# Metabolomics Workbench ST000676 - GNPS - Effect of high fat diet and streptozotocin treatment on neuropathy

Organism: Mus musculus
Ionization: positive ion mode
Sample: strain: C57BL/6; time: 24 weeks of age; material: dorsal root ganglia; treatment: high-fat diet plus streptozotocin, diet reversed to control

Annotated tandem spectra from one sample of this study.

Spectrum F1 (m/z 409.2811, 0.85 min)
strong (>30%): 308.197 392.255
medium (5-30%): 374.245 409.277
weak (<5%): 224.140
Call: Best ion formula, uncertain: C21H37N4O4+.
Peak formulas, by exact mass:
- 224.140: C11H18N3O2+
- 308.197: C16H26N3O3+
- 374.245: C21H32N3O3+ (loss of H2O + NH3)
- 392.255: C21H34N3O4+ (loss of NH3)
- 409.277: precursor

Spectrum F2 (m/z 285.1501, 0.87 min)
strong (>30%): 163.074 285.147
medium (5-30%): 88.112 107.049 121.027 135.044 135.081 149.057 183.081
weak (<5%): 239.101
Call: Ion C18H21O3+, likely [M+H]+ of C18H20O3; structure open.
Candidates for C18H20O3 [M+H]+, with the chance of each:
- 1,2-bis(4-ethoxyphenyl)ethanone, CCOc1ccc(CC(=O)c2ccc(OCC)cc2)cc1 15%
- 2,2-bis(4-ethoxyphenyl)acetaldehyde, CCOc1ccc(C(C=O)c2ccc(OCC)cc2)cc1 9%
- something else 76%
Peak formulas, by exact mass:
- 107.049: C7H7O+
- 135.044: C8H7O2+
- 135.081: C9H11O+
- 163.074: C10H11O2+
- 183.081: C13H11O+
- 285.147: precursor

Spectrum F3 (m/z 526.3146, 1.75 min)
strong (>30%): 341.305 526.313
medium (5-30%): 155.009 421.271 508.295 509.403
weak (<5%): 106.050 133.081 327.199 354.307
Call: Ion formula C24H49NO9P+; adduct and structure open.
Peak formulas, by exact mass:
- 106.050: C3H8NO3+
- 155.009: C3H8O5P+
- 341.305: C21H41O3+
- 421.271: C21H42O6P+
- 526.313: precursor

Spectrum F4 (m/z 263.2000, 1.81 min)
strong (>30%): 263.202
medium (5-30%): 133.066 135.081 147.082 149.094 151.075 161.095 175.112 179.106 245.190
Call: Ion C17H27O2+, likely [M+H]+ of C17H26O2; structure open.
Peak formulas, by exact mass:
- 133.066: C9H9O+
- 135.081: C9H11O+
- 151.075: C9H11O2+
- 161.095: C11H13O+
- 175.112: C12H15O+ (loss of C5H12O)
- 179.106: C11H15O2+ (loss of C6H12)
- 245.190: C17H25O+ (loss of H2O)
- 263.202: precursor

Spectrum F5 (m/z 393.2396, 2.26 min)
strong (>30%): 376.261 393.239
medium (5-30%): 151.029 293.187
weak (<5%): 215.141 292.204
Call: No confident match or formula.

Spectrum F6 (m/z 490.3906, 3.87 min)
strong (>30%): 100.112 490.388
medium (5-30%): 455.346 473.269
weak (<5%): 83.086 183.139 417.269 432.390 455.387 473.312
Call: Ion formula C30H52NO4+; adduct and structure open.
Peak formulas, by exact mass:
- 83.086: C6H11+
- 100.112: C6H14N+
- 183.139: C11H19O2+
- 490.388: precursor

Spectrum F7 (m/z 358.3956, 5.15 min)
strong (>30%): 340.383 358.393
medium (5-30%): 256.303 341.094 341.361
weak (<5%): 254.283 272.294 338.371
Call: Unknown.

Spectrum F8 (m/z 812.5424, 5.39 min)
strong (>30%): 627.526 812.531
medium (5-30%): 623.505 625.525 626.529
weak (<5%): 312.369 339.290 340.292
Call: Ion C44H79NO10P+, likely [M+H]+ of C44H78NO10P; structure open.
Peak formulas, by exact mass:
- 339.290: C21H39O3+
- 626.529: C37H73NO4P+

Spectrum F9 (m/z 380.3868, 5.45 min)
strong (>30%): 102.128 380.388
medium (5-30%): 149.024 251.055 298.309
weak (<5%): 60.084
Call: Ion formula C25H50NO+; adduct and structure open.
Peak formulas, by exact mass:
- 102.128: C6H16N+
- 298.309: C19H40NO+ (loss of C6H10)
- 380.388: precursor

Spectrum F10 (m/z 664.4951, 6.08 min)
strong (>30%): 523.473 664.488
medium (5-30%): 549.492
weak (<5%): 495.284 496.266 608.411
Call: Fragments are those of a phosphatidylethanolamine. Mass fits PE 30:0, C35H70NO8P, as [M+H]+.
Peak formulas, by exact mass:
- 523.473: C33H63O4+
- 664.488: precursor

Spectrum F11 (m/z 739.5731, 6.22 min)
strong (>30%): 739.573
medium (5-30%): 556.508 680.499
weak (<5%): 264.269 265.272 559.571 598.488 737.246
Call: Ion C40H81N2NaO6P+, likely [M+Na]+ of C40H81N2O6P; structure open. Likely class: Sphingolipids.
Peak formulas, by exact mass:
- 264.269: C18H34N+
- 680.499: C37H72NNaO6P+ (loss of C3H9N)
- 739.573: precursor

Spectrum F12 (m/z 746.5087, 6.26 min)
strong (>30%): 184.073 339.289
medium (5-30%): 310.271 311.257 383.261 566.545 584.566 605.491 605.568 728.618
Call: Formula only (level 4): ion C43H73NO7P+; adduct uncertain.
Peak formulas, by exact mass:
- 184.073: C5H15NO4P+
- 311.257: C19H35O3+
- 339.289: C21H39O3+
- 383.261: C28H33N+•
- 566.545: C40H70O+•
- 605.491: C41H65O3+

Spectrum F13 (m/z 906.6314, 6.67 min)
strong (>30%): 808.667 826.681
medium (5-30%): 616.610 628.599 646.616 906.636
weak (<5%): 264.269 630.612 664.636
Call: Ion C48H92NO12S+, likely [M+H]+ of C48H91NO12S; structure open. Likely class: Sphingolipids.
Peak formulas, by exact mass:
- 264.269: C18H34N+
- 646.616: C42H80NO3+
- 664.636: C46H82NO+
- 808.667: C48H90NO8+ (loss of H2O4S)
- 826.681: C48H92NO9+ (loss of SO3)
- 906.636: precursor

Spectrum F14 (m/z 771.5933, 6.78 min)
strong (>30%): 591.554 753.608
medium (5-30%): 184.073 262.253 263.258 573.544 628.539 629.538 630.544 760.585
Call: Unknown.

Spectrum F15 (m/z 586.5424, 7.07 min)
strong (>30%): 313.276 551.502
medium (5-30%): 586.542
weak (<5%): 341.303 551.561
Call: Ion formula C35H72NO5+; adduct and structure open. Likely class: Glycerolipids.
Peak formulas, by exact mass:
- 313.276: C22H35N+•
- 551.502: C35H67O4+ (loss of H2O + NH3)
- 586.542: precursor

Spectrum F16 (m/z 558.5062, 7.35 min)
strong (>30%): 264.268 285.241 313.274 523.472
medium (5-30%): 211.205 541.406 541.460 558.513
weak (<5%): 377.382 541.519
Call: Ion formula C33H68NO5+; adduct and structure open. Likely class: Glycerolipids.
Peak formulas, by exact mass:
- 211.205: C14H27O+
- 264.268: C18H34N+
- 285.241: C17H33O3+
- 313.274: C19H37O3+
- 523.472: C33H63O4+ (loss of H2O + NH3)
- 558.513: precursor

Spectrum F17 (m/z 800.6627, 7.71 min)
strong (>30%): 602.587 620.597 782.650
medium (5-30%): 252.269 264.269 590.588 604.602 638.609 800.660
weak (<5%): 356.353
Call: Ion formula C46H90NO9+; adduct and structure open.
Peak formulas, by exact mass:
- 252.269: C17H34N+
- 264.269: C18H34N+
- 356.353: C22H46NO2+
- 590.588: C39H76NO2+
- 602.587: C40H76NO2+
- 604.602: C40H78NO2+
- 620.597: C40H78NO3+
- 638.609: C40H80NO4+
- 782.650: C46H88NO8+ (loss of H2O)
- 800.660: precursor

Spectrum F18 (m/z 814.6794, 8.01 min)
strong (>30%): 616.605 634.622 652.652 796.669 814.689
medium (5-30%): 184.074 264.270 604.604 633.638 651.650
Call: Formula C47H91NO9 ([M+H]+), rings plus double bonds: 3. No structure assigned.
Peak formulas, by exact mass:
- 184.074: C9H12O4+•
- 264.270: C18H34N+
- 604.604: C40H78NO2+
- 616.605: C41H78NO2+
- 652.652: C46H84O+•
- 796.669: C47H90NO8+ (loss of H2O)

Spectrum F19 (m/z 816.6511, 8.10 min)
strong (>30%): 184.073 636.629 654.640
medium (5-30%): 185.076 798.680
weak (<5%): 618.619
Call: Ion C46H91NO8P+, likely [M+H]+ of C46H90NO8P; structure open. Likely class: Glycerophospholipids.
Peak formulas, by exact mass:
- 184.073: C5H15NO4P+
- 618.619: C41H80NO2+
- 636.629: C41H82NO3+
- 654.640: C41H84NO4+

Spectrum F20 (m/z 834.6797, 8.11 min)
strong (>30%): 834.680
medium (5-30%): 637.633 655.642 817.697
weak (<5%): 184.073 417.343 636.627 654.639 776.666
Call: [M+Na]+ of HexCer 42:1;O2, C48H93NO8. Another ion of the same compound would help confirm this.
Peak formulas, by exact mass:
- 636.627: C41H82NO3+
- 654.639: C41H84NO4+
- 655.642: C45H83O2+
- 834.680: precursor

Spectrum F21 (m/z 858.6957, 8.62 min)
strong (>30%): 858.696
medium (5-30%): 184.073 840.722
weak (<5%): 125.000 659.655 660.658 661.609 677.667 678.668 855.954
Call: [M+H]+ of PC 41:1, C49H96NO8P (rule-based lipid annotation).
Peak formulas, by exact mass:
- 125.000: C2H6O4P+
- 184.073: C5H15NO4P+
- 661.609: C43H81O4+
- 858.696: precursor

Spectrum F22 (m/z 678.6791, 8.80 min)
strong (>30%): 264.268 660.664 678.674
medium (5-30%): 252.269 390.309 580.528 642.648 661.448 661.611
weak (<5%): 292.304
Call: ceramide; Cer 18:1;O2/26:0; C44H87NO3; [M+H]+.
Peak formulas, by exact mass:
- 252.269: C17H34N+
- 264.268: C18H34N+
- 660.664: C44H86NO2+ (loss of H2O)
- 678.674: precursor

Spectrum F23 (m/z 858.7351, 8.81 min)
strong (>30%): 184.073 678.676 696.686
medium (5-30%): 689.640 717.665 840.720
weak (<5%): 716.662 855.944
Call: [M+H]+ of PC O-42:1, C50H100NO7P (rule-based lipid annotation).
Peak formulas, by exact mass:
- 184.073: C5H15NO4P+
- 678.676: C44H88NO3+
- 689.640: C45H85O4+
- 696.686: C44H90NO4+
- 840.720: C50H99NO6P+ (loss of H2O)

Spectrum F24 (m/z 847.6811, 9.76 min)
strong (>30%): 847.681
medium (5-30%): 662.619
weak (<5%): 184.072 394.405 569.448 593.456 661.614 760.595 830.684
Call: Best ion formula, uncertain: C53H92NaO6+.
Peak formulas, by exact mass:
- 661.614: C43H81O4+
- 847.681: precursor

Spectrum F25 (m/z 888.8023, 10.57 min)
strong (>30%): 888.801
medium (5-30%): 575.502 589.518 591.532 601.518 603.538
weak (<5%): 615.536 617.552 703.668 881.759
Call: Ion formula C56H106NO6+; adduct and structure open.
Peak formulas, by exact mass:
- 575.502: C37H67O4+
- 589.518: C38H69O4+
- 591.532: C38H71O4+
- 601.518: C39H69O4+
- 615.536: C40H71O4+
- 617.552: C40H73O4+
- 888.801: precursor

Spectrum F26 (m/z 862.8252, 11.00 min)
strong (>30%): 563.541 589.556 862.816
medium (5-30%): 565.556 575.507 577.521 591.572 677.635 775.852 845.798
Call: Ion formula C55H108NO5+; adduct and structure open.
Peak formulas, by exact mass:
- 563.541: C37H71O3+
- 565.556: C37H73O3+
- 577.521: C37H69O4+
- 589.556: C39H73O3+
- 591.572: C39H75O3+
- 845.798: C55H105O5+ (loss of NH3)
- 862.816: precursor

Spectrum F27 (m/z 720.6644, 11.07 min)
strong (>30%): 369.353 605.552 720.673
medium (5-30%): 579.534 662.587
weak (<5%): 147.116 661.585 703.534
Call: Ion formula C49H86NO2+; adduct and structure open.
Peak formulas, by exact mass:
- 369.353: C27H45+
- 579.534: C40H69NO+•
- 605.552: C42H71NO+•
- 662.587: C45H76NO2+ (loss of C4H10)
- 720.673: precursor

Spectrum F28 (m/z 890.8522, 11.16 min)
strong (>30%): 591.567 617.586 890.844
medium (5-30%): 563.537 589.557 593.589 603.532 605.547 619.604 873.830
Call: Formula C57H108O5 ([M+NH4]+), rings plus double bonds: 4. No structure assigned.
Peak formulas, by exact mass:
- 563.537: C37H71O3+
- 589.557: C39H73O3+
- 591.567: C39H75O3+
- 593.589: C39H77O3+
- 605.547: C39H73O4+
- 617.586: C41H77O3+
- 619.604: C41H79O3+
- 873.830: C57H109O5+ (loss of NH3)
- 890.844: precursor
